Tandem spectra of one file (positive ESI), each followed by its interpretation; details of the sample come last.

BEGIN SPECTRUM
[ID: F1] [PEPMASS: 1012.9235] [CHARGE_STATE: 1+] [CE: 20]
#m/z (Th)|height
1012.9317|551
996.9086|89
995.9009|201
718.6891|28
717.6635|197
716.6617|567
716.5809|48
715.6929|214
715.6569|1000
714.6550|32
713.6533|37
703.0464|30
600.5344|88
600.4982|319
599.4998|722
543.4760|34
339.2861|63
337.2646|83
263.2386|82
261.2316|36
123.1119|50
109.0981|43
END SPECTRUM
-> The ion is C65H122NO6+. Class: Glycerolipids. It comes off at 11.0 min.
Assigned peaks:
  600.4982 = C38H66NO4+
  600.5344 = C39H70NO3+
  715.6569 = C47H87O4+
  715.6929 = C48H91O3+
  716.5809 = C44H78NO6+
  995.9009 = C65H119O6+
  1012.9317 = C65H122NO6+ precursor

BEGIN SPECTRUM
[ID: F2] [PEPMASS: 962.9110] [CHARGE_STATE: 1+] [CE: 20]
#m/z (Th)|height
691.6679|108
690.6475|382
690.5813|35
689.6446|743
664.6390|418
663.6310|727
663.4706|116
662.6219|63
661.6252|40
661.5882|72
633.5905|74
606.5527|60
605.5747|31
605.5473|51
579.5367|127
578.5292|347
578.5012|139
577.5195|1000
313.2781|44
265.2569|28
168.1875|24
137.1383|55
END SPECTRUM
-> Lipid: TG 58:1 (C61H116O6, [M+NH4]+). Sum composition; the individual chains are not resolved. It comes off at 11.1 min.
Assigned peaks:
  577.5195 = C37H69O4+
  579.5367 = C37H71O4+
  605.5473 = C39H73O4+
  663.6310 = C43H83O4+
  689.6446 = C45H85O4+

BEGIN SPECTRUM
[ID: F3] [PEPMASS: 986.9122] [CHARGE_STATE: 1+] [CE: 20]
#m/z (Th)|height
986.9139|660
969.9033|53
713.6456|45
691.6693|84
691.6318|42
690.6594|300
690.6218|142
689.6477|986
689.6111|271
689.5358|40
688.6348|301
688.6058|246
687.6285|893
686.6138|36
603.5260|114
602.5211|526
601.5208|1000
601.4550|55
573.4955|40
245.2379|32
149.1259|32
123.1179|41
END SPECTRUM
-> Lipid: TG 60:3 (C63H116O6, [M+NH4]+). Only the total of carbons and double bonds is known. It comes off at 10.9 min.
Assigned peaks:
  601.5208 = C39H69O4+
  687.6285 = C45H83O4+
  689.6111 = C44H81O5+
  689.6477 = C45H85O4+
  713.6456 = C47H85O4+
  986.9139 = C63H120NO6+ precursor

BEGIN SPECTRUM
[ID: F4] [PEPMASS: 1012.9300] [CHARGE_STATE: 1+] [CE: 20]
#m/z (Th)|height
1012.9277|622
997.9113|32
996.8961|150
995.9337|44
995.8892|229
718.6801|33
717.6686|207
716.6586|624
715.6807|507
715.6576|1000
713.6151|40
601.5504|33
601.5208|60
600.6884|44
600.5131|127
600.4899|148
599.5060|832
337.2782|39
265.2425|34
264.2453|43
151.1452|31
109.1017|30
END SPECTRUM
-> The ion is C65H122NO6+. Class: Glycerolipids. It comes off at 11.0 min.
Assigned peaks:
  599.5060 = C39H67O4+
  600.5131 = C39H68O4+•
  601.5208 = C39H69O4+
  715.6576 = C47H87O4+
  715.6807 = C44H91O6+
  716.6586 = C46H86NO4+
  996.8961 = C64H118NO6+
  1012.9277 = C65H122NO6+ precursor

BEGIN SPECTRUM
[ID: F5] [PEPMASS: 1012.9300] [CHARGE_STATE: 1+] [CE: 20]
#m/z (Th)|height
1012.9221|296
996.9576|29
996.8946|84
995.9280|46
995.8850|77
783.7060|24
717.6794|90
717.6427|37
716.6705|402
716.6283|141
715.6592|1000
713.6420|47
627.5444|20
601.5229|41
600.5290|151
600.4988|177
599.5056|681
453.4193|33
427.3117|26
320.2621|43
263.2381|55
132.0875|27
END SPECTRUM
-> triacylglycerol; TG 62:4; C65H118O6; [M+NH4]+. Only the total of carbons and double bonds is known. It comes off at 11.0 min.
Assigned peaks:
  263.2381 = C18H31O+
  599.5056 = C39H67O4+
  600.4988 = C38H66NO4+
  713.6420 = C47H85O4+
  715.6592 = C47H87O4+
  716.6283 = C46H84O5+•
  716.6705 = C47H88O4+•
  717.6794 = C47H89O4+
  996.8946 = C64H118NO6+
  1012.9221 = C65H122NO6+ precursor

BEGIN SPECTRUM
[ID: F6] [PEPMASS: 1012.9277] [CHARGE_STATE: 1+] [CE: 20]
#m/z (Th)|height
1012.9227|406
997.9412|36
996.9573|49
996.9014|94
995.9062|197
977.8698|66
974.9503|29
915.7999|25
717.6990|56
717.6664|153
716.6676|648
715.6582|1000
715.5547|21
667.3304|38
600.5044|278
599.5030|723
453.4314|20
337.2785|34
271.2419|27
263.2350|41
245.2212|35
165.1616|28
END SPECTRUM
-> triacylglycerol; TG 62:4; C65H118O6; [M+NH4]+. Sum composition; the individual chains are not resolved. It comes off at 11.0 min.
Assigned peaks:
  599.5030 = C39H67O4+
  715.6582 = C47H87O4+
  716.6676 = C47H88O4+•
  717.6664 = C46H87NO4+•
  1012.9227 = C65H122NO6+ precursor

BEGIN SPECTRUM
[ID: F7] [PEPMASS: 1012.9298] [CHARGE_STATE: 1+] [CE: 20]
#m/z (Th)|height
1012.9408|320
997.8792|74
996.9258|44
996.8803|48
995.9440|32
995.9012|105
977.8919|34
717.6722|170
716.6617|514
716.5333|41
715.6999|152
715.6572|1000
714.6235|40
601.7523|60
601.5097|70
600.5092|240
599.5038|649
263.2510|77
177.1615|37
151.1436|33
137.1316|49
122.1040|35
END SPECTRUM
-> triacylglycerol; TG 62:4; C65H118O6; [M+NH4]+. Sum composition; the individual chains are not resolved. It comes off at 11.0 min.
Assigned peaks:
  137.1316 = C10H17+
  599.5038 = C39H67O4+
  715.6572 = C47H87O4+
  715.6999 = C48H91O3+
  717.6722 = C47H89O4+
  995.9012 = C65H119O6+

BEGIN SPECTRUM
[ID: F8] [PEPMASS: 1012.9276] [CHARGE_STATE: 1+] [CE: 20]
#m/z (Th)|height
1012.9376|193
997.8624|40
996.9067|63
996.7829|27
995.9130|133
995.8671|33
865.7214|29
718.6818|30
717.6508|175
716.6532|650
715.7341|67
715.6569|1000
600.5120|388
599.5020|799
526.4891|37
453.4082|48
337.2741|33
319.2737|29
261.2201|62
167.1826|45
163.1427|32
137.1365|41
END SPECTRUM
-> The ion is C65H122NO6+. Class: Glycerolipids. It comes off at 11.0 min.
Assigned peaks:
  261.2201 = C18H29O+
  453.4082 = C32H53O+
  599.5020 = C39H67O4+
  600.5120 = C39H68O4+•
  715.6569 = C47H87O4+
  715.7341 = C49H95O2+
  716.6532 = C46H86NO4+
  1012.9376 = C65H122NO6+ precursor

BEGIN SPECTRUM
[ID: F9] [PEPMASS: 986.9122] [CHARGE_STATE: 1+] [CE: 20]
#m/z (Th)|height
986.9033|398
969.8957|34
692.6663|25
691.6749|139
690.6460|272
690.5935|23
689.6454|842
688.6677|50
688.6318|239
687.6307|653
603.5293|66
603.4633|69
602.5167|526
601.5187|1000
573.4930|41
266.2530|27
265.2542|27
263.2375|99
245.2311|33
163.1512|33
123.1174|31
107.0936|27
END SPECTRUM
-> The ion is C63H120NO6+. Class: Glycerolipids. It comes off at 10.9 min.
Assigned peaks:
  263.2375 = C18H31O+
  601.5187 = C39H69O4+
  602.5167 = C38H68NO4+
  687.6307 = C45H83O4+
  689.6454 = C45H85O4+
  986.9033 = C63H120NO6+ precursor

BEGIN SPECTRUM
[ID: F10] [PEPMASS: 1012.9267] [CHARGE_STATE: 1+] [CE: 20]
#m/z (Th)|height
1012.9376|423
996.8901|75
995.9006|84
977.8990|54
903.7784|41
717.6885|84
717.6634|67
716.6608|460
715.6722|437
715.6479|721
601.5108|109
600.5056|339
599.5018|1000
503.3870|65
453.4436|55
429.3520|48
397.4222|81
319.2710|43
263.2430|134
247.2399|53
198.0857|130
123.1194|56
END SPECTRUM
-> The ion is C65H122NO6+. Class: Glycerolipids. It comes off at 11.0 min.
Assigned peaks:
  429.3520 = C32H45+
  453.4436 = C33H57+
  503.3870 = C35H51O2+
  599.5018 = C39H67O4+
  715.6479 = C46H85NO4+•
  995.9006 = C65H119O6+
  996.8901 = C64H118NO6+
  1012.9376 = C65H122NO6+ precursor

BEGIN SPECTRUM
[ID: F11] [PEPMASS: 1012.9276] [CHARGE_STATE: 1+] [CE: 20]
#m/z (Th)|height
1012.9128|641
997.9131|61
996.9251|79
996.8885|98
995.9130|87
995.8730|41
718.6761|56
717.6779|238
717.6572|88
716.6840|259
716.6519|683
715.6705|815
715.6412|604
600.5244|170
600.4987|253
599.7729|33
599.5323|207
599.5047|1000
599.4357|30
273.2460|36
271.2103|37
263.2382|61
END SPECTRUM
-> The ion is C65H122NO6+. Class: Glycerolipids. It comes off at 11.0 min.
Assigned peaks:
  263.2382 = C18H31O+
  599.5047 = C39H67O4+
  600.4987 = C38H66NO4+
  716.6519 = C46H86NO4+
  717.6779 = C47H89O4+

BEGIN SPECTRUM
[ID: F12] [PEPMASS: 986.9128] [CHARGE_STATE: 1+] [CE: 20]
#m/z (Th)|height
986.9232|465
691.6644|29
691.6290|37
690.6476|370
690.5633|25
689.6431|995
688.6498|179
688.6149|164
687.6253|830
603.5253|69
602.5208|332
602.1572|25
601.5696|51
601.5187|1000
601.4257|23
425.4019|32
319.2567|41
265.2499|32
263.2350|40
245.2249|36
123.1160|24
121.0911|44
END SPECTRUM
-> Lipid: TG 60:3 (C63H116O6, [M+NH4]+). Only the total of carbons and double bonds is known. It comes off at 10.9 min.
Assigned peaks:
  601.5187 = C39H69O4+
  687.6253 = C45H83O4+
  689.6431 = C45H85O4+

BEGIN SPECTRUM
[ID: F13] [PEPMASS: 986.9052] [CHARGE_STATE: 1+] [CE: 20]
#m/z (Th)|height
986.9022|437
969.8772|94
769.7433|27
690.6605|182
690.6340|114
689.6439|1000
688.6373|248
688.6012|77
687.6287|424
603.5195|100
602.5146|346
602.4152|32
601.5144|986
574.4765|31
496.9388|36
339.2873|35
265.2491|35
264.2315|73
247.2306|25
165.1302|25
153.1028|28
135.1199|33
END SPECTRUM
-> The ion is C63H120NO6+. Class: Glycerolipids. It comes off at 11.0 min.
Assigned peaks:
  264.2315 = C17H30NO+
  602.5146 = C38H68NO4+
  687.6287 = C45H83O4+
  688.6373 = C45H84O4+•
  689.6439 = C45H85O4+
  986.9022 = C63H120NO6+ precursor

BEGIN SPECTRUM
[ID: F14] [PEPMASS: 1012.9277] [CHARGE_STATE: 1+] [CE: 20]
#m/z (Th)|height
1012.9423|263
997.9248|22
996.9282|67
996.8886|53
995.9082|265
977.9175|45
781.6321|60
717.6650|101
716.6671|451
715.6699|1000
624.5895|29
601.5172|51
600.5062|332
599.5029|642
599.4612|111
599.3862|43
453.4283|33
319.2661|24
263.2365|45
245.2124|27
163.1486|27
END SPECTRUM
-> The ion is C65H122NO6+. Class: Glycerolipids. It comes off at 11.0 min.
Assigned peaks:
  263.2365 = C18H31O+
  599.5029 = C39H67O4+
  601.5172 = C39H69O4+
  716.6671 = C47H88O4+•
  717.6650 = C46H87NO4+•

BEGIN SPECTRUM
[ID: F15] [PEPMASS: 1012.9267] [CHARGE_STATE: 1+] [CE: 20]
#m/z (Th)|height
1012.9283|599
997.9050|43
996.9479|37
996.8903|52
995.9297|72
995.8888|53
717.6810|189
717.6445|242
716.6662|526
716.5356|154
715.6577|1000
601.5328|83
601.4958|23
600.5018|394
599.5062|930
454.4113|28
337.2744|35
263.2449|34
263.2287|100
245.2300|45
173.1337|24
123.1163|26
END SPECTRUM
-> The ion is C65H122NO6+. Class: Glycerolipids. It comes off at 11.0 min.
Assigned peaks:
  599.5062 = C39H67O4+
  600.5018 = C38H66NO4+
  715.6577 = C47H87O4+
  716.6662 = C47H88O4+•
  996.8903 = C64H118NO6+
  1012.9283 = C65H122NO6+ precursor

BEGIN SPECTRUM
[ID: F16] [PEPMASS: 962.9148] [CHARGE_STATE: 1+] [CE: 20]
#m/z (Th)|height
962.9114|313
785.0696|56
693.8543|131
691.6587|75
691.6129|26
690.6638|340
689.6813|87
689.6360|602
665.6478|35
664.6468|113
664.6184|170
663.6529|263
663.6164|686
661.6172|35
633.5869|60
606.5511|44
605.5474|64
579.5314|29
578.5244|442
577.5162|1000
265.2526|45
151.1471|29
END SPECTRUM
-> The ion is C61H120NO6+. Class: Glycerolipids. It comes off at 11.1 min.
Assigned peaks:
  265.2526 = C18H33O+
  577.5162 = C37H69O4+
  605.5474 = C39H73O4+
  689.6813 = C46H89O3+
  691.6587 = C45H87O4+
  962.9114 = C61H120NO6+ precursor

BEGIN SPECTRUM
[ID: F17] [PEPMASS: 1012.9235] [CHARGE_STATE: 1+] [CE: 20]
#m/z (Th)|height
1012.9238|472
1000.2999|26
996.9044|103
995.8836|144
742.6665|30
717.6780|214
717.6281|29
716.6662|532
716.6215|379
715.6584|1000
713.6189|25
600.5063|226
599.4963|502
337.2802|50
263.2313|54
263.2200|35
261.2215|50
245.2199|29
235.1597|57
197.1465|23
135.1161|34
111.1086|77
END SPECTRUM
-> The ion is C65H122NO6+. Class: Glycerolipids. It comes off at 11.0 min.
Assigned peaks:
  261.2215 = C18H29O+
  715.6584 = C47H87O4+
  716.6215 = C45H82NO5+
  716.6662 = C47H88O4+•
  717.6780 = C47H89O4+
  996.9044 = C65H120O6+•
  1012.9238 = C65H122NO6+ precursor

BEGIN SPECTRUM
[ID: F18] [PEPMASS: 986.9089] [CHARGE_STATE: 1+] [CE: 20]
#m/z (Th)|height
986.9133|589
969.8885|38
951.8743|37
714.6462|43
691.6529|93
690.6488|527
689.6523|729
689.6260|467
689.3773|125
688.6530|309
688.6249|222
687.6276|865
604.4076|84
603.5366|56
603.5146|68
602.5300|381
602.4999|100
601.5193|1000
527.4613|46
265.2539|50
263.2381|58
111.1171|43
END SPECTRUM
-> The ion is C63H120NO6+. Class: Glycerolipids. It comes off at 10.9 min.
Assigned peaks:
  111.1171 = C8H15+
  263.2381 = C18H31O+
  265.2539 = C18H33O+
  601.5193 = C39H69O4+
  602.5300 = C39H70O4+•
  603.5366 = C39H71O4+
  687.6276 = C45H83O4+
  688.6249 = C44H82NO4+
  986.9133 = C63H120NO6+ precursor

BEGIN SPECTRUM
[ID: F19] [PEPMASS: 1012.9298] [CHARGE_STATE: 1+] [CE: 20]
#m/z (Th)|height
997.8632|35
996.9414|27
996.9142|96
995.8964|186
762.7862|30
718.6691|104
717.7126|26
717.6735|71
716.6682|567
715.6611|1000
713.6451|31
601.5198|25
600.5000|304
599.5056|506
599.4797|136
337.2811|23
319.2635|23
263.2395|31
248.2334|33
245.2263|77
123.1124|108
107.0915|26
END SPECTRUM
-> The ion is C65H122NO6+. Class: Glycerolipids. It comes off at 11.0 min.
Assigned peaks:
  245.2263 = C18H29+
  599.5056 = C39H67O4+
  600.5000 = C38H66NO4+
  715.6611 = C47H87O4+
  716.6682 = C47H88O4+•
  718.6691 = C46H88NO4+
  995.8964 = C65H119O6+

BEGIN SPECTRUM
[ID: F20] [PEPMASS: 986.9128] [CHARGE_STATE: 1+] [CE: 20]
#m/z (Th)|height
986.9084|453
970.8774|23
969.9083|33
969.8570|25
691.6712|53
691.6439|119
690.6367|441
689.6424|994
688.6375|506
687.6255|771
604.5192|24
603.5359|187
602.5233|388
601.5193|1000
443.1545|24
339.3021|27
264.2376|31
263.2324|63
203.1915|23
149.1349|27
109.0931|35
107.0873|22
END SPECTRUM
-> The ion is C63H120NO6+. Class: Glycerolipids. It comes off at 10.9 min.
Assigned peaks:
  601.5193 = C39H69O4+
  603.5359 = C39H71O4+
  687.6255 = C45H83O4+
  688.6375 = C45H84O4+•
  689.6424 = C45H85O4+
  690.6367 = C44H84NO4+
  986.9084 = C63H120NO6+ precursor

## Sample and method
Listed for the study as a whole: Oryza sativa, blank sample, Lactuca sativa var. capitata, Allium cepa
MS platform: Waters Xevo G2 Q-Tof
Sample metadata: organism: Oryza sativa; cultivar: Koshihikari; tissue: caryopsis
Dataset: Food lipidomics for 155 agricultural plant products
